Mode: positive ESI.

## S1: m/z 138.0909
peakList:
  - [41.0384, 7, "C3H5+ (loss of C5H7NO)"]
  - [42.0330, 2, "C2H4N+ (loss of C6H8O)"]
  - [67.0560, 21]
  - [77.0374, 2]
  - [80.0644, 3]
  - [93.0704, 10, "C7H9+ (loss of CH3NO)"]
  - [94.0635, 8]
  - [95.0716, 11]
  - [96.0435, 4, "C5H6NO+ (loss of C3H6)"]
  - [96.0811, 2]
  - [103.0549, 4, "C8H7+ (loss of H2O + NH3)"]
  - [106.0626, 4]
  - [110.0950, 3, "C7H12N+ (loss of CO)"]
  - [121.0878, 53]
  - [123.0650, 5]
  - [138.0902, 100, "C8H12NO+ (precursor)"]
ID: Composition C8H12NO+; not identified further. RT 20.6 min.
Structure candidates for C8H12NO [M]+, most likely first: 1-hydroxy-2,3,6-trimethylpyridin-1-ium, Cc1ccc(C)[n+](O)c1C, p=0.08; 1-hydroxy-3,4,5-trimethylpyridin-1-ium, Cc1c[n+](O)cc(C)c1C, p=0.07; 1-hydroxy-2,4,5-trimethylpyridin-1-ium, Cc1cc(C)[n+](O)cc1C, p=0.06; 1-hydroxy-2,4,6-trimethylpyridin-1-ium, Cc1cc(C)[n+](O)c(C)c1, p=0.06; 1-hydroxy-2,3,4-trimethylpyridin-1-ium, Cc1cc[n+](O)c(C)c1C, p=0.05; none of these, p=0.68

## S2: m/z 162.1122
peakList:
  - [43.0184, 31, "C2H3O+ (loss of C5H13NO2)"]
  - [59.0717, 11]
  - [60.0815, 100, "C3H10N+ (loss of C4H6O3)"]
  - [61.0282, 11, "C2H5O2+ (loss of C5H11NO)"]
  - [85.0282, 39, "C4H5O2+ (loss of C3H11NO)"]
  - [102.0908, 42, "C5H12NO+ (loss of C2H4O2)"]
  - [103.0396, 26, "C4H7O3+ (loss of C3H9N)"]
  - [119.0588, 16]
  - [120.0599, 6]
  - [162.1100, 48]
ID: Composition C7H16NO3+; not identified further. Likely class: Organonitrogen compounds. RT 20.7 min.

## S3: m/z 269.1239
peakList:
  - [60.0462, 3]
  - [110.0716, 100, "C5H8N3+ histidine immonium"]
  - [114.0530, 40]
  - [123.1161, 15]
  - [148.0873, 3]
  - [156.0755, 60, "C6H10N3O2+ (piece *NC(Cc1cnc[nH]1)C(=O)O)"]
  - [181.1094, 12, "C8H13N4O+ (loss of C3H4O3)"]
  - [206.0270, 3]
  - [229.1315, 10]
ID: [M+H]+ of N-Acetyl-L-carnosine (C11H16N4O4); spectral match. CC(=O)NCCC(=O)NC(Cc1cnc[nH]1)C(=O)O. Compound class: Organic acids and derivatives / Peptidomimetics. RT 20.7 min.

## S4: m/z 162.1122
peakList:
  - [43.0179, 95, "C2H3O+ (loss of C5H13NO2)"]
  - [45.0338, 28, "C2H5O+ (loss of C5H11NO2)"]
  - [57.0343, 32, "C3H5O+ (loss of C4H11NO2)"]
  - [60.0811, 100, "C3H10N+ (loss of C4H6O3)"]
  - [71.0456, 7]
  - [84.0418, 3]
  - [85.0270, 11, "C4H5O2+ (loss of C3H11NO)"]
  - [102.0375, 8]
  - [102.0903, 50, "C5H12NO+ (loss of C2H4O2)"]
  - [103.0378, 52, "C4H7O3+ (loss of C3H9N)"]
  - [133.0982, 5]
  - [134.0716, 9]
  - [162.1121, 15, "C7H16NO3+ (precursor)"]
ID: Composition C7H16NO3+; not identified further. Likely class: Organonitrogen compounds. RT 20.8 min.

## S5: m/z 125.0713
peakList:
  - [42.0350, 100, "C2H4N+ (loss of C4H5NO)"]
  - [43.0183, 14, "C2H3O+ (loss of C4H6N2)"]
  - [45.0360, 6]
  - [69.0445, 34, "C3H5N2+ (loss of C3H4O)"]
  - [81.0344, 19, "C5H5O+ (loss of CH4N2)"]
  - [82.0457, 11]
  - [84.0449, 79, "C4H6NO+ (loss of C2H3N)"]
  - [84.0619, 18]
  - [96.0672, 5]
  - [97.0739, 12]
  - [98.9843, 3]
  - [107.0611, 18, "C6H7N2+ (loss of H2O)"]
  - [108.0574, 6]
  - [108.0812, 18]
  - [125.0700, 7, "C6H9N2O+ (precursor)"]
ID: Composition C6H9N2O+; not identified further. RT 20.8 min.

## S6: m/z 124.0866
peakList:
  - [42.0344, 64, "C2H4N+ (loss of C4H6N2)"]
  - [56.0500, 91, "C3H6N+ (loss of C3H4N2)"]
  - [70.0634, 4]
  - [78.0354, 4]
  - [81.0439, 4, "C4H5N2+ (loss of C2H5N)"]
  - [83.0602, 100, "C4H7N2+ (loss of C2H3N)"]
  - [93.0447, 8]
  - [96.0671, 21]
  - [97.0761, 12, "C5H9N2+ (loss of HCN)"]
  - [107.0596, 20, "C6H7N2+ (loss of NH3)"]
  - [124.0855, 78, "C6H10N3+ (precursor)"]
ID: Level 3: related to the [M+H]+ ion of 2,3,5-Trimethylpyrazine, Cc1cnc(C)c(C)n1, with +N -CH (+0.9952 Da). Ion C6H10N3+, neutral C6H9N3. The formula is firmer than the structure. RT 20.8 min.

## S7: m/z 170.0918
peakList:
  - [55.0545, 7, "C4H7+ (loss of C3H5N3O2)"]
  - [69.0702, 4]
  - [83.0603, 17, "C4H7N2+ (loss of C3H5NO2)"]
  - [96.0677, 14]
  - [97.0765, 6, "C5H9N2+ (loss of C2H3NO2)"]
  - [109.0747, 6, "C6H9N2+ (loss of CH3NO2)"]
  - [124.0867, 100, "C6H10N3+ (loss of CH2O2)"]
  - [170.0926, 3, "C7H12N3O2+ (precursor)"]
ID: [M+H]+ of C7H11N3O2: 1-Methyl-L-histidine, Cn1cnc(CC(N)C(=O)O)c1, or an isomer much like it. Likely class: Carboxylic acids and derivatives. RT 20.8 min.
Structure candidates for C7H11N3O2 [M+H]+, most likely first: 1-Methyl-L-histidine, Cn1cnc(CC(N)C(=O)O)c1, p=0.43; none of these, p=0.57

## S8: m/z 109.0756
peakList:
  - [41.0270, 6]
  - [41.0388, 42, "C3H5+ (loss of C3H4N2)"]
  - [42.0342, 42, "C2H4N+ (loss of C4H5N)"]
  - [54.0313, 4]
  - [55.0429, 4]
  - [65.0394, 7, "C5H5+ (loss of CH4N2)"]
  - [67.0418, 44]
  - [68.0498, 100, "C4H6N+ (loss of C2H3N)"]
  - [80.0493, 13, "C5H6N+ (loss of CH3N)"]
  - [82.0532, 21]
  - [92.0499, 14, "C6H6N+ (loss of NH3)"]
  - [94.0523, 9]
  - [109.0767, 69, "C6H9N2+ (precursor)"]
ID: Composition C6H9N2+; not identified further. RT 21.0 min.

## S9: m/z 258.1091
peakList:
  - [86.0965, 28, "C5H12N+ (loss of C3H9O6P)"]
  - [104.1065, 100, "C5H14NO+ (loss of C3H7O5P)"]
  - [111.0530, 4]
  - [125.0003, 27, "C2H6O4P+ (loss of C6H15NO2)"]
  - [154.9662, 4]
  - [166.0579, 3]
  - [184.0747, 17, "C5H15NO4P+ (loss of C3H6O2)"]
ID: Neutral formula C8H20NO6P ([M+H]+); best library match Glycero-3-phosphocholine, SMILES C[N+](C)(C)CCOP(=O)([O-])OCC(O)CO. Compound class: Lipids and lipid-like molecules / Glycerophospholipids. RT 21.0 min.

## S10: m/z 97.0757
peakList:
  - [42.0342, 81, "C2H4N+ (loss of C3H5N)"]
  - [43.0539, 7, "C3H7+ (loss of C2H2N2)"]
  - [53.0366, 4]
  - [55.0366, 7]
  - [56.0499, 100, "C3H6N+ (loss of C2H3N)"]
  - [79.0289, 5]
  - [80.0498, 19, "C5H6N+ (loss of NH3)"]
  - [81.0437, 8, "C4H5N2+ (loss of CH4)"]
  - [82.0464, 25]
  - [97.0770, 62, "C5H9N2+ (precursor)"]
ID: Composition C5H9N2+; not identified further. RT 21.0 min.

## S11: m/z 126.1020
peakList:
  - [42.0336, 5, "C2H4N+ (loss of C4H8N2)"]
  - [67.0415, 14]
  - [68.0496, 51, "C4H6N+ (loss of C2H6N2)"]
  - [69.0562, 6]
  - [82.0644, 6, "C5H8N+ (loss of CH4N2)"]
  - [84.0652, 15]
  - [85.0473, 16]
  - [97.0750, 23, "C5H9N2+ (loss of CH3N)"]
  - [109.0760, 100, "C6H9N2+ (loss of NH3)"]
  - [110.0660, 15]
  - [111.0688, 10]
ID: C6H12N3+; most likely C6H11N3 as [M+H]+. No structure assigned. Likely class: Organonitrogen compounds. RT 21.1 min.

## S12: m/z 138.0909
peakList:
  - [43.0167, 8, "C2H3O+ (loss of C6H9N)"]
  - [53.0399, 7, "C4H5+ (loss of C4H7NO)"]
  - [65.0272, 5]
  - [65.0363, 2]
  - [77.0374, 4, "C6H5+ (loss of C2H7NO)"]
  - [92.0483, 5, "C6H6N+ (loss of C2H6O)"]
  - [95.0717, 8]
  - [96.0787, 6]
  - [105.0703, 8]
  - [110.0597, 5, "C6H8NO+ (loss of C2H4)"]
  - [110.0978, 7, "C7H12N+ (loss of CO)"]
  - [120.0805, 31, "C8H10N+ (loss of H2O)"]
  - [121.0874, 41]
  - [138.0917, 100, "C8H12NO+ (precursor)"]
ID: C8H12NO+; most likely C8H11NO as [M+H]+. No structure assigned. RT 21.2 min.
Structure candidates, most likely first: 2,4,6-Trimethylpyridine 1-oxide, Cc1cc(C)[n+]([O-])c(C)c1 as [M+H]+, p=0.25; 1-hydroxy-2,4,5-trimethylpyridin-1-ium, Cc1cc(C)[n+](O)cc1C as [M]+, p=0.13; 1-hydroxy-2,3,6-trimethylpyridin-1-ium, Cc1ccc(C)[n+](O)c1C as [M]+, p=0.09; 1-hydroxy-2,3,4-trimethylpyridin-1-ium, Cc1cc[n+](O)c(C)c1C as [M]+, p=0.07; 2,3,5-trimethyl-1-oxidopyridin-1-ium, Cc1cc(C)c(C)[n+]([O-])c1 as [M+H]+, p=0.04; none of these, p=0.42

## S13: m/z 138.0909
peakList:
  - [56.0495, 10, "C3H6N+ (loss of C5H6O)"]
  - [67.0553, 5, "C5H7+ (loss of C3H5NO)"]
  - [94.0661, 3]
  - [95.0713, 8]
  - [96.0822, 6, "C6H10N+ (loss of C2H2O)"]
  - [106.0634, 4]
  - [108.0800, 9, "C7H10N+ (loss of CH2O)"]
  - [120.0807, 13, "C8H10N+ (loss of H2O)"]
  - [121.0886, 74]
  - [138.0922, 100, "C8H12NO+ (precursor)"]
ID: C8H12NO+; most likely C8H11NO as [M+H]+. No structure assigned. RT 21.2 min.

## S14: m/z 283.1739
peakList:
  - [45.0342, 100, "C2H5O+"]
  - [55.0567, 3]
  - [73.0403, 4]
  - [73.0641, 4]
  - [89.0588, 21, "C4H9O2+ (piece *CCOCCO)"]
  - [109.0773, 4]
  - [111.1178, 3]
  - [133.0846, 17, "C6H13O3+ (piece *CCOCCOCCO)"]
  - [170.0885, 4]
  - [177.0860, 9]
  - [227.0821, 3]
ID: Hexaethylene glycol, OCCOCCOCCOCCOCCOCCO; C12H26O7, [M+H]+. No standard was run. Likely class: Organooxygen compounds. RT 21.3 min.
Structure candidates for C12H26O7 [M+H]+, most likely first: Hexaethylene glycol, OCCOCCOCCOCCOCCOCCO, p=0.94; none of these, p=0.06

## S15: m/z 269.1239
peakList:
  - [72.0449, 13, "C3H6NO+ (loss of C8H11N3O3)"]
  - [110.0713, 100, "C5H8N3+ histidine immonium"]
  - [114.0548, 8, "C5H8NO2+ (piece *C(=O)CCNC(C)=O)"]
  - [156.0762, 44, "C6H10N3O2+ (piece *NC(Cc1cnc[nH]1)C(=O)O)"]
  - [210.0846, 6]
  - [252.0930, 3]
  - [269.1218, 3, "C11H17N4O4+ (precursor)"]
ID: C11H16N4O4, seen as [M+H]+. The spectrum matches N-Acetyl-L-carnosine, CC(=O)NCCC(=O)NC(Cc1cnc[nH]1)C(=O)O (MSI level 2). (Organic acids and derivatives > Peptidomimetics). RT 21.3 min.

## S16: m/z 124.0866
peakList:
  - [42.0346, 12, "C2H4N+ (loss of C4H6N2)"]
  - [56.0499, 79, "C3H6N+ (loss of C3H4N2)"]
  - [66.0342, 7, "C4H4N+ (loss of C2H6N2)"]
  - [68.0501, 4]
  - [70.0651, 3]
  - [81.0447, 8, "C4H5N2+ (loss of C2H5N)"]
  - [82.0530, 11]
  - [83.0607, 100, "C4H7N2+ (loss of C2H3N)"]
  - [93.0456, 6, "C5H5N2+ (loss of CH5N)"]
  - [95.0605, 7, "C5H7N2+ (loss of CH3N)"]
  - [96.0684, 22]
  - [97.0762, 24, "C5H9N2+ (loss of HCN)"]
  - [107.0601, 5, "C6H7N2+ (loss of NH3)"]
  - [109.0637, 8]
  - [124.0866, 34, "C6H10N3+ (precursor)"]
ID: Composition C6H10N3+; not identified further. May be an in-source fragment. RT 21.3 min.

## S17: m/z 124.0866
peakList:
  - [42.0344, 11, "C2H4N+ (loss of C4H6N2)"]
  - [56.0500, 85, "C3H6N+ (loss of C3H4N2)"]
  - [66.0342, 8, "C4H4N+ (loss of C2H6N2)"]
  - [68.0499, 4, "C4H6N+ (loss of C2H4N2)"]
  - [70.0652, 3]
  - [80.0496, 4, "C5H6N+ (loss of CH4N2)"]
  - [81.0447, 10, "C4H5N2+ (loss of C2H5N)"]
  - [82.0527, 11]
  - [83.0606, 100, "C4H7N2+ (loss of C2H3N)"]
  - [93.0446, 5, "C5H5N2+ (loss of CH5N)"]
  - [95.0602, 8, "C5H7N2+ (loss of CH3N)"]
  - [96.0683, 22]
  - [97.0761, 18, "C5H9N2+ (loss of HCN)"]
  - [107.0604, 5, "C6H7N2+ (loss of NH3)"]
  - [109.0636, 8]
  - [124.0869, 40, "C6H10N3+ (precursor)"]
ID: Composition C6H10N3+; not identified further. May be an in-source fragment. RT 21.4 min.

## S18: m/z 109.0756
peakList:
  - [41.0392, 59, "C3H5+ (loss of C3H4N2)"]
  - [42.0340, 16, "C2H4N+ (loss of C4H5N)"]
  - [54.0339, 6, "C3H4N+ (loss of C3H5N)"]
  - [55.0543, 18, "C4H7+ (loss of C2H2N2)"]
  - [65.0384, 11, "C5H5+ (loss of CH4N2)"]
  - [67.0418, 68]
  - [68.0498, 100, "C4H6N+ (loss of C2H3N)"]
  - [69.0455, 11]
  - [80.0494, 10, "C5H6N+ (loss of CH3N)"]
  - [81.0443, 13, "C4H5N2+ (loss of C2H4)"]
  - [81.0571, 6]
  - [82.0530, 30]
  - [82.0623, 21]
  - [94.0516, 9]
  - [109.0759, 84, "C6H9N2+ (precursor)"]
ID: Composition C6H9N2+; not identified further. RT 21.5 min.

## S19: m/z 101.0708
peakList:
  - [41.0394, 22, "C3H5+ (loss of CH4N2O)"]
  - [44.0502, 5, "C2H6N+ (loss of C2H3NO)"]
  - [56.0501, 100, "C3H6N+ (loss of CH3NO)"]
  - [84.0452, 29, "C4H6NO+ (loss of NH3)"]
ID: Composition C4H9N2O+; not identified further. RT 21.5 min.

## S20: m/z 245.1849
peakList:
  - [43.0177, 5, "C2H3O+"]
  - [43.0560, 7]
  - [58.0658, 46, "C3H8N+ (loss of C9H17NO3)"]
  - [60.0785, 4]
  - [84.0793, 47, "C5H10N+ (loss of C7H15NO3)"]
  - [85.0654, 8, "C5H9O+ (loss of C7H16N2O2)"]
  - [86.8934, 4]
  - [94.0644, 12, "C6H8N+ (loss of C6H17NO3)"]
  - [112.1126, 10, "C7H14N+ (loss of C5H11NO3)"]
  - [129.1028, 17, "C6H13N2O+ (loss of C6H12O2)"]
  - [130.0472, 13]
  - [130.0865, 28, "C6H12NO2+ (loss of C6H13NO)"]
  - [140.1057, 4]
  - [142.1249, 34]
  - [187.1426, 100, "C9H19N2O2+ (loss of C3H6O)"]
  - [199.0940, 13]
  - [200.1062, 4]
  - [200.1556, 4]
ID: C12H25N2O3+; most likely C12H24N2O3 as [M+H]+. No structure assigned. Likely class: Carboxylic acids and derivatives. RT 21.7 min.
Structure candidates for C12H24N2O3 [M+H]+, most likely first: CC(=O)CC(C)(C)NCCCCC(N)C(=O)O (in silico), p=0.13; none of these, p=0.87

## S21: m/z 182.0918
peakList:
  - [55.0538, 4, "C4H7+ (loss of C4H5N3O2)"]
  - [67.0546, 5, "C5H7+ (loss of C3H5N3O2)"]
  - [68.0508, 9, "C4H6N+ (loss of C4H6N2O2)"]
  - [69.0701, 3]
  - [80.0479, 4]
  - [83.0829, 9]
  - [95.0607, 65, "C5H7N2+ (loss of C3H5NO2)"]
  - [109.0763, 100, "C6H9N2+ (loss of C2H3NO2)"]
  - [110.0675, 4]
  - [119.0607, 11, "C7H7N2+ (loss of CH5NO2)"]
  - [136.0870, 32, "C7H10N3+ (loss of CH2O2)"]
  - [182.0926, 8, "C8H12N3O2+ (precursor)"]
ID: C8H12N3O2+; most likely C8H11N3O2 as [M+H]+. No structure assigned. Likely class: Carboxylic acids and derivatives. RT 21.8 min.
Structure candidates for C8H11N3O2 [M+H]+, most likely first: CC1NC(C(=O)O)Cc2[nH]cnc21, p=0.36; CC1(C(=O)O)Cc2nc[nH]c2CN1, p=0.10; CC1(C(=O)O)NCCc2[nH]cnc21, p=0.04; Cn1cnc2c1CC(C(=O)O)NC2, p=0.03; none of these, p=0.47

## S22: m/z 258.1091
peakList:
  - [60.0812, 5, "C3H10N+ (loss of C5H11O6P)"]
  - [86.0961, 16, "C5H12N+ (loss of C3H9O6P)"]
  - [104.1073, 100, "C5H14NO+ (loss of C3H7O5P)"]
  - [125.0004, 16, "C2H6O4P+ (loss of C6H15NO2)"]
  - [166.0615, 8, "C5H13NO3P+ (loss of C3H8O3)"]
  - [184.0718, 10, "C5H15NO4P+ (loss of C3H6O2)"]
ID: [M+H]+, C8H20NO6P, C[N+](C)(C)CCOP(=O)([O-])OCC(O)CO, Glycero-3-phosphocholine [level 2]. Belongs to Lipids and lipid-like molecules > Glycerophospholipids. RT 21.9 min.

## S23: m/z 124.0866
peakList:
  - [42.0343, 16, "C2H4N+ (loss of C4H6N2)"]
  - [45.0325, 4]
  - [56.0498, 50, "C3H6N+ (loss of C3H4N2)"]
  - [66.0329, 10, "C4H4N+ (loss of C2H6N2)"]
  - [67.0408, 5]
  - [69.0450, 4]
  - [81.0439, 15, "C4H5N2+ (loss of C2H5N)"]
  - [82.0524, 4]
  - [83.0605, 100, "C4H7N2+ (loss of C2H3N)"]
  - [95.0604, 13, "C5H7N2+ (loss of CH3N)"]
  - [96.0686, 10]
  - [97.0761, 11, "C5H9N2+ (loss of HCN)"]
  - [124.0866, 81, "C6H10N3+ (precursor)"]
ID: Composition C6H10N3+; not identified further. May be an in-source fragment. RT 21.9 min.

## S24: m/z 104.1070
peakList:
  - [44.0495, 4, "C2H6N+ (loss of C3H8O)"]
  - [45.0342, 52, "C2H5O+ (loss of C3H9N)"]
  - [45.0582, 12]
  - [58.0657, 29, "C3H8N+ dimethyliminium"]
  - [59.0735, 12]
  - [60.0813, 100, "C3H10N+ protonated trimethylamine"]
  - [104.1069, 47, "C5H14NO+ (precursor)"]
ID: [M]+, C5H14NO, C[N+](C)(C)CCO, Choline [level 2]. Class: Organic nitrogen compounds / Organonitrogen compounds. RT 22.0 min.

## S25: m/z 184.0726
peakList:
  - [45.0332, 8, "C2H5O+ (loss of C3H10NO3P)"]
  - [60.0812, 15, "C3H10N+ (loss of C2H5O4P)"]
  - [71.0730, 10]
  - [86.0964, 100, "C5H12N+ (loss of H3PO4)"]
  - [98.9843, 27, "H4O4P+ (loss of C5H11N)"]
  - [124.9996, 78, "C2H6O4P+ (loss of C3H9N)"]
  - [166.0618, 8, "C5H13NO3P+ (loss of H2O)"]
  - [184.0723, 23, "C5H15NO4P+ (precursor)"]
ID: Composition C5H15NO4P+; not identified further. RT 22.0 min.

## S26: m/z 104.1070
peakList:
  - [44.0498, 6, "C2H6N+ (loss of C3H8O)"]
  - [45.0343, 53, "C2H5O+ (loss of C3H9N)"]
  - [45.0581, 17]
  - [58.0653, 28, "C3H8N+ dimethyliminium"]
  - [59.0733, 8]
  - [60.0813, 100, "C3H10N+ protonated trimethylamine"]
  - [104.1071, 37, "C5H14NO+ (precursor)"]
ID: [M]+ of Choline (C5H14NO); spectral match. C[N+](C)(C)CCO. (Organonitrogen compounds). RT 22.0 min.

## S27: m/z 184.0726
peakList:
  - [45.0340, 13, "C2H5O+ (loss of C3H10NO3P)"]
  - [60.0811, 22, "C3H10N+ (loss of C2H5O4P)"]
  - [71.0730, 12]
  - [86.0967, 100, "C5H12N+ (loss of H3PO4)"]
  - [98.9840, 23, "H4O4P+ (loss of C5H11N)"]
  - [104.1074, 8, "C5H14NO+ (loss of HPO3)"]
  - [124.9996, 90, "C2H6O4P+ (loss of C3H9N)"]
  - [166.0623, 7, "C5H13NO3P+ (loss of H2O)"]
  - [184.0725, 22, "C5H15NO4P+ (precursor)"]
ID: Composition C5H15NO4P+; not identified further. RT 22.0 min.

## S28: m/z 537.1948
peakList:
  - [104.1071, 24, "C5H14NO+"]
  - [221.0177, 12]
  - [280.0911, 100, "C8H20NNaO6P+"]
  - [281.0935, 5]
  - [537.1946, 10, "C16H40N2NaO12P2+ (precursor)"]
ID: Composition C16H40N2NaO12P2+; not identified further. Likely class: Glycerophospholipids. RT 22.1 min.

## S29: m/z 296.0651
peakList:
  - [71.0714, 5]
  - [85.1015, 6, "C6H13+"]
  - [86.0972, 35, "C5H12N+"]
  - [99.0439, 3]
  - [104.1066, 100, "C5H14NO+ choline"]
  - [236.9922, 21, "C5H11KO6P+ (piece *CCOP(=O)([O-])OCC(O)CO)"]
  - [296.0621, 6]
ID: Glycero-3-phosphocholine, C[N+](C)(C)CCOP(=O)([O-])OCC(O)CO; C8H20NO6P, [M+K]+. No standard was run. Likely class: Glycerophospholipids. RT 22.2 min.
Structure candidates for C8H20NO6P [M+K]+, most likely first: Glycero-3-phosphocholine, C[N+](C)(C)CCOP(=O)([O-])OCC(O)CO, p=0.95; none of these, p=0.05

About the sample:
Organism or sample type: Homo sapiens
Instrument: 6545 Q-TOF LC/MS
Study: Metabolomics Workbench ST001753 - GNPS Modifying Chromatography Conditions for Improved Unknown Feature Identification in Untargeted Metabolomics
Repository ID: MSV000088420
